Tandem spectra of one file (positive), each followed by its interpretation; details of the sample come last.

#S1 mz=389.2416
peak_mz=86.097 | RelativeIntensity=100 | assignment=C5H12N+; peak_mz=143.118 | RelativeIntensity=13 | assignment=C7H15N2O+; peak_mz=171.113 | RelativeIntensity=14 | assignment=C8H15N2O2+; peak_mz=219.134 | RelativeIntensity=8 | assignment=C9H19N2O4+ (C8H14N2O2 lost); peak_mz=239.176 | RelativeIntensity=3; peak_mz=284.197 | RelativeIntensity=7 | assignment=C14H26N3O3+ (C3H7NO3 lost)
Best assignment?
Ion C17H33N4O6+, likely [M+H]+ of C17H32N4O6; structure open. Likely class: Polypeptides. Confidence 0.98. Observed at 156 s.

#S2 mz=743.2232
peak_mz=84.045 | RelativeIntensity=7 | assignment=C4H6NO+; peak_mz=120.081 | RelativeIntensity=60 | assignment=C8H10N+; peak_mz=130.050 | RelativeIntensity=7 | assignment=C5H8NO3+; peak_mz=149.060 | RelativeIntensity=3; peak_mz=166.086 | RelativeIntensity=87 | assignment=C9H12NO2+; peak_mz=186.091 | RelativeIntensity=5 | assignment=C12H12NO+; peak_mz=232.097 | RelativeIntensity=6 | assignment=C13H14NO3+; peak_mz=278.102 | RelativeIntensity=8 | assignment=C14H16NO5+; peak_mz=295.129 | RelativeIntensity=100 | assignment=C14H19N2O5+
Annotation?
Precursor ion composition C23H44N4O21P+; no structure assigned. Observed at 157 s.

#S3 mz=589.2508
peak_mz=84.045 | RelativeIntensity=11 | assignment=C4H6NO+; peak_mz=120.081 | RelativeIntensity=87 | assignment=C8H10N+; peak_mz=130.050 | RelativeIntensity=8 | assignment=C5H8NO3+; peak_mz=131.049 | RelativeIntensity=3; peak_mz=166.086 | RelativeIntensity=100 | assignment=C9H12NO2+; peak_mz=186.091 | RelativeIntensity=6 | assignment=C12H12NO+; peak_mz=232.097 | RelativeIntensity=7 | assignment=C13H14NO3+; peak_mz=278.103 | RelativeIntensity=10 | assignment=C14H16NO5+; peak_mz=295.129 | RelativeIntensity=62 | assignment=C14H19N2O5+
What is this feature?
Composition C28H37N4O10+; not identified further. Likely class: Carboxylic acids and derivatives. Confidence 1.00. Observed at 157 s.

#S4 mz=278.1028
peak_mz=103.054 | RelativeIntensity=26 | assignment=C8H7+ (C6H9NO5 lost); peak_mz=107.049 | RelativeIntensity=12 | assignment=C7H7O+ (C7H9NO4 lost); peak_mz=120.081 | RelativeIntensity=18 | assignment=C8H10N+ (C6H6O5 lost); peak_mz=130.050 | RelativeIntensity=3; peak_mz=131.049 | RelativeIntensity=38 | assignment=C9H7O+ (C5H9NO4 lost); peak_mz=149.060 | RelativeIntensity=6 | assignment=C9H9O2+ (C5H7NO3 lost); peak_mz=186.091 | RelativeIntensity=14 | assignment=C12H12NO+ (C2H4O4 lost); peak_mz=232.097 | RelativeIntensity=100 | assignment=C13H14NO3+ (CH2O2 lost); peak_mz=278.102 | RelativeIntensity=77 | assignment=precursor
What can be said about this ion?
Ion C14H16NO5+, likely [M+H]+ of C14H15NO5; structure open. Likely class: Carboxylic acids and derivatives. Confidence 0.86. Observed at 158 s.
Structure candidates, most likely first: O=C(O)C1CCC(=O)N1C(Cc1ccccc1)C(=O)O as [M+H]+ (in silico): 0.17 | 2-[[(1R)-1-carboxy-2-phenylethyl]amino]pentanedioic acid, O=C(O)CCC(NC(Cc1ccccc1)C(=O)O)C(=O)O as [M+H-H2O]+: 0.07 | O=C(O)C1CC(=O)N(C(Cc2ccccc2)C(=O)O)C1 as [M+H]+: 0.05 | CC(=CC(=O)O)C(=O)NC(Cc1ccccc1)C(=O)O as [M+H]+: 0.04 | not listed: 0.67

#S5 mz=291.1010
peak_mz=55.018 | RelativeIntensity=5 | assignment=C3H3O+; peak_mz=58.066 | RelativeIntensity=7 | assignment=C3H8N+; peak_mz=73.011 | RelativeIntensity=9 | assignment=C3H5S+; peak_mz=84.045 | RelativeIntensity=31 | assignment=C4H6NO+; peak_mz=99.026 | RelativeIntensity=7 | assignment=C5H7S+ (C6H12N2O5 lost); peak_mz=116.053 | RelativeIntensity=7 | assignment=C5H10NS+ (C6H9NO5 lost); peak_mz=130.050 | RelativeIntensity=17 | assignment=C5H8NO3+ (C6H11NO2S lost); peak_mz=145.032 | RelativeIntensity=100 | assignment=C6H9O2S+ (C5H10N2O3 lost); peak_mz=162.058 | RelativeIntensity=47 | assignment=C6H12NO2S+ (C5H7NO3 lost); peak_mz=170.081 | RelativeIntensity=4 | assignment=C8H12NO3+ (C3H7NO2S lost); peak_mz=274.076 | RelativeIntensity=4 | assignment=C11H16NO5S+ (NH3 lost); peak_mz=291.101 | RelativeIntensity=6 | assignment=precursor
Identity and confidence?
Composition C11H19N2O5S+; not identified further. Likely class: Carboxylic acids and derivatives. Confidence 1.00. Observed at 159 s.

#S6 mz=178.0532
peak_mz=73.011 | RelativeIntensity=21 | assignment=C3H5S+ (C3H7NO3 lost); peak_mz=88.039 | RelativeIntensity=100 | assignment=C3H6NO2+ (C3H6OS lost); peak_mz=91.021 | RelativeIntensity=57 | assignment=C3H7OS+ (C3H5NO2 lost); peak_mz=178.053 | RelativeIntensity=7 | assignment=precursor
Which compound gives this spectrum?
Composition C6H12NO3S+; not identified further. Likely class: Carboxylic acids and derivatives. May be an in-source fragment. Confidence 1.00. Observed at 160 s.

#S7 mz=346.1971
peak_mz=72.081 | RelativeIntensity=34 | assignment=C4H10N+; peak_mz=86.097 | RelativeIntensity=19 | assignment=C5H12N+; peak_mz=88.039 | RelativeIntensity=4; peak_mz=127.087 | RelativeIntensity=10 | assignment=C6H11N2O+; peak_mz=132.102 | RelativeIntensity=12 | assignment=C6H14NO2+; peak_mz=142.087 | RelativeIntensity=10 | assignment=C7H12NO2+; peak_mz=169.097 | RelativeIntensity=9 | assignment=C8H13N2O2+ (C7H15NO4 lost); peak_mz=187.108 | RelativeIntensity=100 | assignment=C8H15N2O3+ (C7H13NO3 lost); peak_mz=201.124 | RelativeIntensity=8 | assignment=C9H17N2O3+ (C6H11NO3 lost); peak_mz=215.103 | RelativeIntensity=28 | assignment=C9H15N2O4+ (C6H13NO2 lost); peak_mz=247.129 | RelativeIntensity=4 | assignment=C10H19N2O5+ (C5H9NO lost)
Identity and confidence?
Ion C15H28N3O6+, likely [M+H]+ of C15H27N3O6; structure open. Likely class: Polypeptides. Confidence 0.98. Observed at 160 s.
Structure candidates for C15H27N3O6 [M+H]+, most likely first: Val-Asp-Ile, CCC(C)C(NC(=O)C(CC(=O)O)NC(=O)C(N)C(C)C)C(=O)O: 0.09 | Val-Asp-Leu, CC(C)CC(NC(=O)C(CC(=O)O)NC(=O)C(N)C(C)C)C(=O)O: 0.07 | not listed: 0.84

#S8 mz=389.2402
peak_mz=69.070 | RelativeIntensity=3; peak_mz=72.081 | RelativeIntensity=4 | assignment=C4H10N+; peak_mz=86.097 | RelativeIntensity=100 | assignment=C5H12N+; peak_mz=143.118 | RelativeIntensity=14 | assignment=C7H15N2O+; peak_mz=171.113 | RelativeIntensity=12 | assignment=C8H15N2O2+; peak_mz=219.135 | RelativeIntensity=8 | assignment=C9H19N2O4+ (C8H14N2O2 lost); peak_mz=239.176 | RelativeIntensity=4; peak_mz=284.197 | RelativeIntensity=6 | assignment=C14H26N3O3+ (C3H7NO3 lost)
Which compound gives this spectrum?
Ion C17H33N4O6+, likely [M+H]+ of C17H32N4O6; structure open. Likely class: Polypeptides. Confidence 0.98. Observed at 161 s.

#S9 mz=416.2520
peak_mz=72.081 | RelativeIntensity=6 | assignment=C4H10N+; peak_mz=86.097 | RelativeIntensity=100 | assignment=C5H12N+; peak_mz=129.102 | RelativeIntensity=8 | assignment=C6H13N2O+; peak_mz=133.061 | RelativeIntensity=21 | assignment=C4H9N2O3+; peak_mz=136.076 | RelativeIntensity=3; peak_mz=143.118 | RelativeIntensity=10 | assignment=C7H15N2O+; peak_mz=171.113 | RelativeIntensity=11 | assignment=C8H15N2O2+; peak_mz=228.135 | RelativeIntensity=7 | assignment=C10H18N3O3+ (C8H16N2O3 lost); peak_mz=246.145 | RelativeIntensity=6 | assignment=C10H20N3O4+ (C8H14N2O2 lost); peak_mz=284.197 | RelativeIntensity=5 | assignment=C14H26N3O3+ (C4H8N2O3 lost); peak_mz=299.208 | RelativeIntensity=3
What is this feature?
Ion C18H34N5O6+, likely [M+H]+ of C18H33N5O6; structure open. Confidence 0.96. Observed at 163 s.

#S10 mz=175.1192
peak_mz=60.056 | RelativeIntensity=59; peak_mz=70.066 | RelativeIntensity=74 | assignment=C4H8N+ (C2H7N3O2 lost); peak_mz=72.081 | RelativeIntensity=4 | assignment=C4H10N+ (C2H5N3O2 lost); peak_mz=112.087 | RelativeIntensity=7 | assignment=C5H10N3+ (CH5NO2 lost); peak_mz=116.071 | RelativeIntensity=57 | assignment=C5H10NO2+ (CH5N3 lost); peak_mz=126.956 | RelativeIntensity=7; peak_mz=130.098 | RelativeIntensity=19 | assignment=C5H12N3O+ (CH3NO lost); peak_mz=133.950 | RelativeIntensity=3; peak_mz=157.109 | RelativeIntensity=5 | assignment=C6H13N4O+ (H2O lost); peak_mz=158.093 | RelativeIntensity=22 | assignment=C6H12N3O2+ (NH3 lost); peak_mz=175.119 | RelativeIntensity=100 | assignment=precursor
What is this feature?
Level 2: Arginine | C6H14N4O2 | [M+H]+ | N=C(N)NCCCC(N)C(=O)O. Class: Carboxylic acids and derivatives. Observed at 164 s.

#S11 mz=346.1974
peak_mz=72.081 | RelativeIntensity=66 | assignment=C4H10N+; peak_mz=85.029 | RelativeIntensity=14 | assignment=C4H5O2+; peak_mz=86.097 | RelativeIntensity=27 | assignment=C5H12N+; peak_mz=107.049 | RelativeIntensity=10 | assignment=C7H7O+; peak_mz=127.039 | RelativeIntensity=6 | assignment=C6H7O3+; peak_mz=127.087 | RelativeIntensity=7 | assignment=C6H11N2O+; peak_mz=132.102 | RelativeIntensity=20 | assignment=C6H14NO2+; peak_mz=142.087 | RelativeIntensity=8 | assignment=C7H12NO2+; peak_mz=145.050 | RelativeIntensity=7 | assignment=C6H9O4+; peak_mz=169.097 | RelativeIntensity=14 | assignment=C8H13N2O2+ (C7H15NO4 lost); peak_mz=187.108 | RelativeIntensity=100 | assignment=C8H15N2O3+ (C7H13NO3 lost); peak_mz=201.124 | RelativeIntensity=11 | assignment=C9H17N2O3+ (C6H11NO3 lost); peak_mz=215.103 | RelativeIntensity=38 | assignment=C9H15N2O4+ (C6H13NO2 lost); peak_mz=247.129 | RelativeIntensity=15 | assignment=C10H19N2O5+ (C5H9NO lost)
What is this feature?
Ion C15H28N3O6+, likely [M+H]+ of C15H27N3O6; structure open. Likely class: Polypeptides. Confidence 0.97. Observed at 165 s.
Structure candidates for C15H27N3O6 [M+H]+, most likely first: Val-Asp-Ile, CCC(C)C(NC(=O)C(CC(=O)O)NC(=O)C(N)C(C)C)C(=O)O: 0.09 | Val-Asp-Leu, CC(C)CC(NC(=O)C(CC(=O)O)NC(=O)C(N)C(C)C)C(=O)O: 0.07 | not listed: 0.84

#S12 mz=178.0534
peak_mz=73.011 | RelativeIntensity=19 | assignment=C3H5S+ (C3H7NO3 lost); peak_mz=88.039 | RelativeIntensity=100 | assignment=C3H6NO2+ (C3H6OS lost); peak_mz=91.021 | RelativeIntensity=47 | assignment=C3H7OS+ (C3H5NO2 lost); peak_mz=178.054 | RelativeIntensity=7 | assignment=precursor
Which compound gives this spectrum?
Ion C6H12NO3S+, likely [M+H]+ of C6H11NO3S; structure open. Likely class: Carboxylic acids and derivatives. Confidence 0.97. Observed at 166 s.
Structure candidates for C6H11NO3S [M+H]+, most likely first: S-(1-Propenyl)-cysteine sulfoxide, CC=C[S+]([O-])CC(N)C(=O)O: 0.32 | 5-methyl-1-oxo-1,4-thiazinane-2-carboxylic acid, CC1C[S+]([O-])C(C(=O)O)CN1: 0.11 | 5-methyl-1-oxido-1,4-thiazinan-1-ium-3-carboxylic acid, CC1C[S+]([O-])CC(C(=O)O)N1: 0.06 | not listed: 0.51

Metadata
Mass spectrometer: Q Exactive
Run details: extract: methanol-water 1:1; material: Onions; method: reverse phase C18, positive ESI, Q Exactive
Study: Burger ingredients common human diet
Keywords: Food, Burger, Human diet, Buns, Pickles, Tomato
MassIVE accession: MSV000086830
